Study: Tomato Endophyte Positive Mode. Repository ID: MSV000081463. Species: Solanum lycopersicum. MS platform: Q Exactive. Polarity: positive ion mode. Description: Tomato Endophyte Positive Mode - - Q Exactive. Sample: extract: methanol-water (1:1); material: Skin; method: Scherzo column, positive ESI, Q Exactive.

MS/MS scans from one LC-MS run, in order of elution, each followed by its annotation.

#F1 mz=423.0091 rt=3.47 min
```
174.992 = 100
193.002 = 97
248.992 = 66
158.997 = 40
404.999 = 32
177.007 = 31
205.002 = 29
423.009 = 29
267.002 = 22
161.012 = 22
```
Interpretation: The ion is best explained as C10H17O14P2+.
Annotated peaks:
- 158.997: C2H9O4P2+
- 161.012: C2H11O4P2+
- 174.992: C2H9O5P2+
- 177.007: C2H11O5P2+
- 193.002: C2H11O6P2+
- 205.002: C3H11O6P2+
- 248.992: C4H11O8P2+
- 267.002: C4H13O9P2+
- 404.999: C10H15O13P2+
- 423.009: C10H17O14P2+ precursor

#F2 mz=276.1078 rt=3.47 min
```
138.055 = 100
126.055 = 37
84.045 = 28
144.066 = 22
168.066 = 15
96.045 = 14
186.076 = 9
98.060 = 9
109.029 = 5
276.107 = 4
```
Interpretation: Ion formula C11H18NO7+; adduct and structure open. Likely class: Organooxygen compounds.
Annotated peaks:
- 84.045: C4H6NO+
- 96.045: C5H6NO+
- 98.060: C5H8NO+
- 109.029: C6H5O2+
- 126.055: C6H8NO2+
- 138.055: C7H8NO2+
- 144.066: C6H10NO3+
- 168.066: C8H10NO3+
- 186.076: C8H12NO4+
- 276.107: C11H18NO7+ precursor

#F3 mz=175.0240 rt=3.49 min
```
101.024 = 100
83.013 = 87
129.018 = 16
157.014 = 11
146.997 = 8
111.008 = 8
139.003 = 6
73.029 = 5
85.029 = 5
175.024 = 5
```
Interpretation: Ion formula C6H7O6+; adduct and structure open.
Annotated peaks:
- 73.029: C3H5O2+
- 83.013: C4H3O2+
- 85.029: C4H5O2+
- 101.024: C4H5O3+
- 111.008: C5H3O3+
- 129.018: C5H5O4+
- 157.014: C6H5O5+
- 175.024: C6H7O6+ precursor

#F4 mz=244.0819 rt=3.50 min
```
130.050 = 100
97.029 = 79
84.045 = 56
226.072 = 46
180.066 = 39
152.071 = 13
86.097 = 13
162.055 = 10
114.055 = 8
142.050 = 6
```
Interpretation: Ion C10H14NO6+, likely [M+H]+ of C10H13NO6; structure open.
Annotated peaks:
- 84.045: C4H6NO+
- 97.029: C5H5O2+
- 114.055: C5H8NO2+
- 130.050: C5H8NO3+
- 142.050: C6H8NO3+
- 152.071: C8H10NO2+
- 162.055: C9H8NO2+
- 180.066: C9H10NO3+
- 226.072: C10H12NO5+

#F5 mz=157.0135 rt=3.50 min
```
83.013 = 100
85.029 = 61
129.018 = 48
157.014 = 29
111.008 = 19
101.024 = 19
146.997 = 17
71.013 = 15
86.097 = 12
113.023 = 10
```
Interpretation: Precursor ion composition C6H5O5+; no structure assigned.
Annotated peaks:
- 71.013: C3H3O2+
- 83.013: C4H3O2+
- 85.029: C4H5O2+
- 101.024: C4H5O3+
- 111.008: C5H3O3+
- 113.023: C5H5O3+
- 129.018: C5H5O4+
- 157.014: C6H5O5+ precursor

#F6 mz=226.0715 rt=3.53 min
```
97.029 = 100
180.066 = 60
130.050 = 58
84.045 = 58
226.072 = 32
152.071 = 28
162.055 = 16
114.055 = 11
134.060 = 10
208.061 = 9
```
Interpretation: Ion formula C10H12NO5+; adduct and structure open. Likely class: Carboxylic acids and derivatives.
Annotated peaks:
- 84.045: C4H6NO+
- 97.029: C5H5O2+
- 114.055: C5H8NO2+
- 130.050: C5H8NO3+
- 134.060: C8H8NO+
- 152.071: C8H10NO2+
- 162.055: C9H8NO2+
- 180.066: C9H10NO3+
- 208.061: C10H10NO4+
- 226.072: C10H12NO5+ precursor

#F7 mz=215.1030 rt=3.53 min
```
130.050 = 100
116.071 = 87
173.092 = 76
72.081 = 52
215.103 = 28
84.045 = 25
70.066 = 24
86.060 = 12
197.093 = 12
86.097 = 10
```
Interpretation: Ion formula C9H15N2O4+; adduct and structure open.
Annotated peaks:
- 70.066: C4H8N+
- 72.081: C4H10N+
- 84.045: C4H6NO+
- 86.060: C4H8NO+
- 86.097: C5H12N+
- 116.071: C5H10NO2+
- 130.050: C5H8NO3+
- 173.092: C7H13N2O3+
- 197.093: C9H13N2O3+
- 215.103: C9H15N2O4+ precursor

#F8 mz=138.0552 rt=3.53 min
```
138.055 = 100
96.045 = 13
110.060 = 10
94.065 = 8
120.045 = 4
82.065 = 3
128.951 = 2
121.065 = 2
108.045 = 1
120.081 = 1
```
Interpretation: Ion formula C7H8NO2+; adduct and structure open.
Annotated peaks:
- 82.065: C5H8N+
- 94.065: C6H8N+
- 96.045: C5H6NO+
- 108.045: C6H6NO+
- 110.060: C6H8NO+
- 120.045: C7H6NO+
- 138.055: C7H8NO2+ precursor

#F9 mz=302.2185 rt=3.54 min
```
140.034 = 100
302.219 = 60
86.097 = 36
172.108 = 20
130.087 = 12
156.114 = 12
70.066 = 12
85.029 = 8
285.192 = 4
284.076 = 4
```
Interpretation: Ion C13H28N5O3+, likely [M+H]+ of C13H27N5O3; structure open. Likely class: Carboxylic acids and derivatives.
Annotated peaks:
- 70.066: C4H8N+
- 85.029: C4H5O2+
- 86.097: C5H12N+
- 130.087: C6H12NO2+
- 140.034: C6H6NO3+
- 156.114: C7H14N3O+
- 172.108: C7H14N3O2+
- 285.192: C13H25N4O3+
- 302.219: C13H28N5O3+ precursor

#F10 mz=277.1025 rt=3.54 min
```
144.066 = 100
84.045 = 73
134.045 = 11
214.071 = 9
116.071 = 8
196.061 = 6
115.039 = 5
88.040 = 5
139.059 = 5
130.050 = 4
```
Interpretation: Ion C10H17N2O7+, likely [M+H]+ of C10H16N2O7; structure open. Likely class: Carboxylic acids and derivatives.
Annotated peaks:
- 84.045: C4H6NO+
- 88.040: C3H6NO2+
- 115.039: C5H7O3+
- 116.071: C5H10NO2+
- 130.050: C5H8NO3+
- 134.045: C4H8NO4+
- 144.066: C6H10NO3+
- 196.061: C9H10NO4+
- 214.071: C9H12NO5+

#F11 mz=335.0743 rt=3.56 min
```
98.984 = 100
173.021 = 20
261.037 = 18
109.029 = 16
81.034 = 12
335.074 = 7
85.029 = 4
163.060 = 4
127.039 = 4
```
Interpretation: Ion C9H20O11P+, likely [M+H]+ of C9H19O11P; structure open. Likely class: Glycerophospholipids.
Annotated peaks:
- 81.034: C5H5O+
- 85.029: C4H5O2+
- 98.984: H4O4P+
- 109.029: C6H5O2+
- 163.060: C6H11O5+
- 173.021: C3H10O6P+
- 261.037: C6H14O9P+
- 335.074: C9H20O11P+ precursor
Structure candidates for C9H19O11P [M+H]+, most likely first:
- Glycerylphosphoinositol, O=P(O)(OCC(O)CO)OC1C(O)C(O)C(O)C(O)C1O: 0.39
- O=P(O)(OCC(O)CO)OC1OC(CO)C(O)C(O)C1O: 0.04
- O=P(O)(OC(CO)CO)OC1C(O)C(O)C(O)C(O)C1O (in silico): 0.03
- none of these: 0.54

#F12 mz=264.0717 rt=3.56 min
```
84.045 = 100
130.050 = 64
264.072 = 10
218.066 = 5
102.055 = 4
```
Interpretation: Ion C9H14NO8+, likely [M+H]+ of C9H13NO8; structure open.
Annotated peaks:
- 84.045: C4H6NO+
- 130.050: C5H8NO3+
- 218.066: C8H12NO6+
- 264.072: C9H14NO8+ precursor

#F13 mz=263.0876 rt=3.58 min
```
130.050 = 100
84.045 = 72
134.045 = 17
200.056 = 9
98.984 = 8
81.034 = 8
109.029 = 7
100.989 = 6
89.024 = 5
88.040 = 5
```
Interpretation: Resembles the [M+H]+ spectrum of .gamma.-Glutamyl-L-glutamic Acid (NC(CCC(=O)NC(CCC(=O)O)C(=O)O)C(=O)O, m/z 277.1030); the precursor differs by -CH2. That gives C9H14N2O7 ([M+H]+). Treat the relationship as a lead only.
Annotated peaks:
- 84.045: C4H6NO+
- 88.040: C3H6NO2+
- 109.029: C6H5O2+
- 130.050: C5H8NO3+
- 134.045: C4H8NO4+
- 200.056: C8H10NO5+

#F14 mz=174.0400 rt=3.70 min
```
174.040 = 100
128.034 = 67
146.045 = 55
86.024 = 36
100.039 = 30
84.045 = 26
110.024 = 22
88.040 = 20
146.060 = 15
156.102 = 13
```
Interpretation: Ion formula C6H8NO5+; adduct and structure open.
Annotated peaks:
- 84.045: C4H6NO+
- 86.024: C3H4NO2+
- 88.040: C3H6NO2+
- 100.039: C4H6NO2+
- 110.024: C5H4NO2+
- 128.034: C5H6NO3+
- 146.045: C5H8NO4+
- 174.040: C6H8NO5+ precursor

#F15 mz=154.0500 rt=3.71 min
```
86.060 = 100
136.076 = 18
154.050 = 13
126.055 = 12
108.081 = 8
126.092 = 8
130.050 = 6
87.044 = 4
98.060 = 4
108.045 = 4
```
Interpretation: Ion formula C7H8NO3+; adduct and structure open. Possibly formed in the source.
Annotated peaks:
- 126.055: C6H8NO2+
- 154.050: C7H8NO3+ precursor

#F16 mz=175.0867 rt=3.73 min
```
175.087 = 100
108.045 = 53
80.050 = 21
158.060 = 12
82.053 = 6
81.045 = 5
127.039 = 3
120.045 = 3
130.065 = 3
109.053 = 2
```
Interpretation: Ion C10H11N2O+, likely [M+H]+ of C10H10N2O; structure open.
Annotated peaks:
- 80.050: C5H6N+
- 81.045: C4H5N2+
- 108.045: C6H6NO+
- 120.045: C7H6NO+
- 130.065: C9H8N+
- 158.060: C10H8NO+
- 175.087: C10H11N2O+ precursor

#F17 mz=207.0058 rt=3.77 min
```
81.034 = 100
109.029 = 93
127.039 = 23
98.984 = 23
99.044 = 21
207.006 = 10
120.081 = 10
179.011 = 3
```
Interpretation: Ion formula C6H8O6P+; adduct and structure open.
Annotated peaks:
- 81.034: C5H5O+
- 98.984: H4O4P+
- 99.044: C5H7O2+
- 109.029: C6H5O2+
- 127.039: C6H7O3+
- 207.006: C6H8O6P+ precursor

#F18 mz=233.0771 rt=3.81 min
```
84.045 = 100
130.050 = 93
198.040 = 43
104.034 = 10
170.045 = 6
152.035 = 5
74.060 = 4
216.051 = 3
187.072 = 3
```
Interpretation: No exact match. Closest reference: Aceglutamide, CC(=O)NC(CCC(N)=O)C(=O)O ([M+H]+ 189.0870), shifted by +43.9898 (+CO2). Likely C8H12N2O6, observed as [M+H]+. The formula is firmer than the structure.
Annotated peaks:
- 84.045: C4H6NO+
- 104.034: C3H6NO3+
- 130.050: C5H8NO3+
- 187.072: C7H11N2O4+
- 216.051: C8H10NO6+

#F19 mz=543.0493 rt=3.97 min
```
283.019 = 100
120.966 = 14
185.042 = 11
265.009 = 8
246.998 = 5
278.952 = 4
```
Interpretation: Ion formula C12H26NaO18P2+; adduct and structure open.
Annotated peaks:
- 185.042: C6H10NaO5+
- 265.009: C6H11NaO8P+
- 283.019: C6H13NaO9P+

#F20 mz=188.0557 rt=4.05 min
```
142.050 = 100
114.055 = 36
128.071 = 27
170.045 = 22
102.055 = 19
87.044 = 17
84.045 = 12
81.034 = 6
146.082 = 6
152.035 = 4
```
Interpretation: Ion formula C7H10NO5+; adduct and structure open. Likely class: Carboxylic acids and derivatives.
Annotated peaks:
- 81.034: C5H5O+
- 84.045: C4H6NO+
- 87.044: C4H7O2+
- 102.055: C4H8NO2+
- 114.055: C5H8NO2+
- 142.050: C6H8NO3+
- 152.035: C7H6NO3+
- 170.045: C7H8NO4+
Structure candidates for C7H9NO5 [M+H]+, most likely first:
- Macpca, O=C(O)CC(=O)NC1(C(=O)O)CC1: 0.22
- none of these: 0.78
